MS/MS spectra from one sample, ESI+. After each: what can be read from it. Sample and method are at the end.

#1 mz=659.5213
659.523/999(C39H72NaO6+ precursor) 543.435/26 522.460/34 521.456/101 459.344/32(C27H48NaO4+) 437.362/46 377.266/36(C21H38NaO4+) 356.284/29 355.285/93(C21H39O4+) 183.176/26
-> C39H72NaO6+; most likely C39H72O6 as [M+Na]+. No structure assigned. Elutes at 10.3 min.

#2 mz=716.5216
577.511/68 576.507/437 575.504/999(C37H67O4+) 337.275/51(C21H37O3+) 306.277/55 263.236/63 239.238/48(C16H31O+) 184.073/378(C5H15NO4P+) 95.087/42(C7H11+)
-> Composition C39H75NO8P+; not identified further. Class: Glycerophospholipids. Elutes at 10.0 min.

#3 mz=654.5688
652.468/191 522.461/341 521.458/985(C33H61O4+) 437.365/735(C27H49O4+) 411.342/212 409.331/198(C25H45O4+) 381.306/320 356.291/397 355.283/999 79.057/222
-> triacylglycerol; TG 36:1; C39H72O6; [M+NH4]+. Elutes at 10.3 min.

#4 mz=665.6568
648.649/421 647.646/999(C42H83N2O2+) 384.404/286 383.399/875(C24H51N2O+) 382.391/237 381.384/741(C24H49N2O+) 366.374/169(C24H48NO+) 364.358/120(C24H46NO+) 311.294/82(C20H39O2+) 100.113/166(C6H14N+)
-> C42H85N2O3+; most likely C42H84N2O3 as [M+H]+. No structure assigned. Elutes at 11.3 min.
Candidates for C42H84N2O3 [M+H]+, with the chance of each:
CCCCCCCCCCCCCCCCCC(=O)NCCCCCCNC(=O)CCCCCCCCCCC(O)CCCCCC (in silico), p=19%
not listed, p=81%

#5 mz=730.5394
660.528/59 659.523/101 591.528/126 590.524/472 589.520/994(C38H69O4+) 575.507/55 339.294/50 185.076/47 184.074/999(C5H15NO4P+) 109.101/48(C8H13+)
-> Composition C40H77NO8P+; not identified further. Class: Glycerophospholipids. Elutes at 10.3 min.

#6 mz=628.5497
496.445/290 495.440/999(C31H59O4+) 439.384/192 433.321/138 411.349/445(C25H47O4+) 384.321/195 383.318/862(C23H43O4+) 355.287/899 327.251/345 99.080/220(C6H11O+)
-> [M+NH4]+ of TG 34:0, C37H70O6 (rule-based lipid annotation). Elutes at 10.1 min.

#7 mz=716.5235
577.510/89 576.508/479 575.503/999(C37H67O4+) 534.488/115(C34H64NO3+) 516.478/148(C34H62NO2+) 280.264/122(C18H34NO+) 263.256/145 262.253/753(C18H32N+) 250.254/94 184.074/250(C5H15NO4P+)
-> Composition C39H75NO8P+; not identified further. Class: Glycerophospholipids. Elutes at 10.0 min.

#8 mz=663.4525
663.454/221(C42H64O4P+ precursor) 608.395/239 607.393/626(C38H56O4P+) 552.333/321 551.330/834(C34H48O4P+) 496.271/316 495.267/999(C30H40O4P+) 440.208/89 439.205/295(C26H32O4P+) 383.140/79(C22H24O4P+)
-> Neutral formula C42H63O4P ([M+H]+); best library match Tris(2,4-di-tert-butylphenyl)phosphate, SMILES CC(C)(C)c1ccc(OP(=O)(Oc2ccc(C(C)(C)C)cc2C(C)(C)C)Oc2ccc(C(C)(C)C)cc2C(C)(C)C)c(C(C)(C)C)c1. Elutes at 11.8 min.

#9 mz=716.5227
577.509/70 576.507/348 575.504/999(C37H67O4+) 536.502/49(C34H66NO3+) 337.272/56 313.273/46(C19H37O3+) 263.237/57(C18H31O+) 184.074/375(C5H15NO4P+)
-> Composition C39H75NO8P+; not identified further. Elutes at 10.1 min.

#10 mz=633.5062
633.507/999(C37H70NaO6+ precursor) 517.423/44(C31H58NaO4+) 495.440/108 433.328/29(C25H46NaO4+) 411.347/55 405.301/27 383.315/38 377.264/43 355.285/85(C21H39O4+) 99.080/31(C6H11O+)
-> C37H70NaO6+; most likely C37H70O6 as [M+Na]+. No structure assigned. Class: Glycerolipids. Elutes at 10.2 min.

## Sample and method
Source given for the study: food metagenome
Mass spectrometer: maXis
Method: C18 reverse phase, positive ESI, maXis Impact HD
Material: beverage
Extract: ethanol-water
Data set: GFOP - Food - Plate1-26;28
MassIVE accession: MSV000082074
